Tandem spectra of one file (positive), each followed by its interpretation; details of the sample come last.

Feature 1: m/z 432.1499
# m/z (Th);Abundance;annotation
157.013;100;C6H5O5+
185.044;88;C8H9O5+
231.086;33;C10H15O6+
139.003;27;
273.221;8;
203.055;8;C8H11O6+
161.133;6;C12H17+
171.029;4;
255.211;3;
274.224;3;
What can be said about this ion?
C18H26NO11+; most likely C18H22O11 as [M+NH4]+. No structure assigned. Another ion of the same compound would help confirm this. Confidence 0.72. RT = 9.5 min

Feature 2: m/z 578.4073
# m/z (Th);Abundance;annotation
578.405;100;C33H56NO7+ precursor
161.132;17;C12H17+
255.210;13;C19H27+
560.395;10;C33H54NO6+ (loss of H2O)
147.117;7;C11H15+
70.065;5;C4H8N+
126.128;5;C8H16N+
159.117;5;C12H15+
85.028;4;C4H5O2+
145.101;4;C11H13+
91.039;4;C3H7O3+
116.107;4;C6H14NO+
317.215;3;C23H27N+•
124.112;3;C8H14N+
316.212;3;C16H30NO5+
105.070;3;C8H9+
214.180;3;C12H24NO2+
97.028;3;C5H5O2+
107.085;3;C8H11+
318.218;3;C20H30O3+•
119.086;3;C9H11+
114.091;3;C6H12NO+
Annotation?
C33H56NO7+; most likely C33H55NO7 as [M+H]+. No structure assigned. Likely class: Steroids and steroid derivatives. Confidence 0.97. RT = 9.4 min.
Ranked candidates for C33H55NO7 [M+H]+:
- 0.46 CC1CCC2(NC1)OC1CC3C4CCC5CC(OC6OC(CO)C(O)C(O)C6O)CCC5(C)C4CCC3(C)C1C2C
- 0.54 something else

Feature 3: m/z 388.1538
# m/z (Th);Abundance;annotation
210.112;100;C11H16NO3+
142.050;54;C6H8NO3+
81.070;47;C6H9+
84.044;42;C4H6NO+
114.055;34;C5H8NO2+
130.050;31;C5H8NO3+
168.065;23;
142.033;14;C6H8NOS+
116.016;14;C4H6NOS+
388.153;13;C16H26N3O6S+ precursor
245.059;10;C9H13N2O4S+
164.107;7;C10H14NO+
79.054;7;
291.064;6;C10H15N2O6S+ (loss of C6H11N)
94.065;6;
162.022;6;C5H8NO3S+
140.070;6;
86.060;6;
156.066;5;
313.121;5;C14H21N2O4S+ (loss of C2H5NO2)
122.060;5;
144.011;4;C5H6NO2S+
Identity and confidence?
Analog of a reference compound (CCC=CCCCNC(CCC(=O)NC(CS)C(=O)NCC(=O)O)C(=O)O); mass difference -16.0313, -CH4. That gives C16H25N3O6S ([M+H]+). The scaffold is a hypothesis. RT = 9.4 min

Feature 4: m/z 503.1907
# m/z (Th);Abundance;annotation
137.060;100;C8H9O2+
175.075;43;C11H11O2+
323.128;19;C20H19O4+
311.127;17;C19H19O4+
199.075;16;C13H11O2+
85.028;16;C4H5O2+
291.101;14;C19H15O3+
161.060;12;C10H9O2+
251.106;11;C17H15O2+
279.101;9;C18H15O3+
231.080;8;C17H11O+
163.075;8;C10H11O2+
259.075;7;C18H11O2+
187.075;7;C12H11O2+
219.080;6;C16H11O+
203.085;6;C16H11+
292.108;6;
263.106;6;C18H15O2+
97.029;5;C5H5O2+
131.049;5;C9H7O+
277.086;4;
147.081;4;
Identity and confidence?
Composition C26H31O10+; not identified further. Confidence 1.00. RT = 9.5 min

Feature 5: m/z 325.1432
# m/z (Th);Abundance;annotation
175.075;100;C11H11O2+
137.060;62;C8H9O2+
325.143;40;C20H21O4+ precursor
147.080;20;C10H11O+
169.065;19;C12H9O+
163.075;17;C10H11O2+
131.049;14;C9H7O+
190.050;12;
189.091;10;C12H13O2+
201.091;9;C13H13O2+
119.086;8;C9H11+
124.076;7;
141.070;7;C11H9+
129.070;6;C10H9+
91.054;6;C7H7+
293.117;6;C19H17O3+ (loss of CH4O)
117.070;5;C9H9+
161.059;5;C10H9O2+
81.070;5;C6H9+
85.028;5;C4H5O2+
193.084;4;
132.057;4;
What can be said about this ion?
Composition C20H21O4+; not identified further. Confidence 0.99. RT = 9.5 min.
Ranked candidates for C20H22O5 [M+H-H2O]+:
- 0.05 COc1cc(C=CCOCC=Cc2ccc(O)c(OC)c2)ccc1O
- 0.05 COc1cc(C2CCc3cc(C=CCO)cc(OC)c3O2)ccc1O
- 0.90 something else

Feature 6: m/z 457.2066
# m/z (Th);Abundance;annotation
209.154;100;C13H21O2+
165.127;37;C11H17O+
151.112;19;C10H15O+
137.096;14;C9H13O+
85.028;12;C4H5O2+
127.039;10;C6H7O3+
121.101;9;C9H13+
191.143;9;C13H19O+
149.133;8;C11H17+
149.096;7;C10H13O+
81.034;6;C5H5O+
107.085;6;C8H11+
165.091;5;C10H13O2+
109.028;5;C6H5O2+
133.101;4;C10H13+
109.065;4;C7H9O+
97.028;4;C5H5O2+
159.029;4;
105.018;4;
87.008;3;
95.085;3;
109.101;3;
Identity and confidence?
Composition C22H33O10+; not identified further. Likely class: Fatty Acyls. Confidence 0.99. RT = 9.6 min

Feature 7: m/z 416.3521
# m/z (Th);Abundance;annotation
416.352;100;C27H46NO2+ precursor
161.133;18;C12H17+
398.342;11;C27H44NO+ (loss of H2O)
255.211;9;C19H27+
273.221;6;C19H29O+
147.117;4;C11H15+
126.128;4;C8H16N+
159.117;3;C12H15+
70.065;3;C4H8N+
124.112;3;C8H14N+
107.085;2;C8H11+
105.070;2;C8H9+
145.101;2;C11H13+
173.132;2;C13H17+
133.101;2;C10H13+
81.070;2;C6H9+
114.091;2;C6H12NO+
95.085;2;C7H11+
119.086;2;C9H11+
167.070;2;
135.117;2;C10H15+
93.070;1;C7H9+
Annotation?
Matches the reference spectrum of Tomatidine. Formula C27H45NO2, ion [M+H]+, structure CC1CCC2(NC1)OC1CC3C4CCC5CC(O)CCC5(C)C4CCC3(C)C1C2C. Belongs to Steroids and steroid derivatives. RT = 9.4 min

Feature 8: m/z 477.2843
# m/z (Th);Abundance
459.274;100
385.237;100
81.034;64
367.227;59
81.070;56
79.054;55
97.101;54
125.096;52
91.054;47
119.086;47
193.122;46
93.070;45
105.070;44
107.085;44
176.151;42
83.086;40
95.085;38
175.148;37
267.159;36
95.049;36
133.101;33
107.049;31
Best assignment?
No annotation. RT = 9.5 min

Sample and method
Organism or sample type: Solanum lycopersicum
Acquired on: Q Exactive
Study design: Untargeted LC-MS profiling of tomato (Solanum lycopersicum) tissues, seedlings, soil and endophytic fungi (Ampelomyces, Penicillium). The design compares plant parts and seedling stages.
Extract: methanol-water (1:1)
Material: Seedling
Time: 3 days post planting
Method: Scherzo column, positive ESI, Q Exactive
Project: Tomato Endophyte Positive Mode
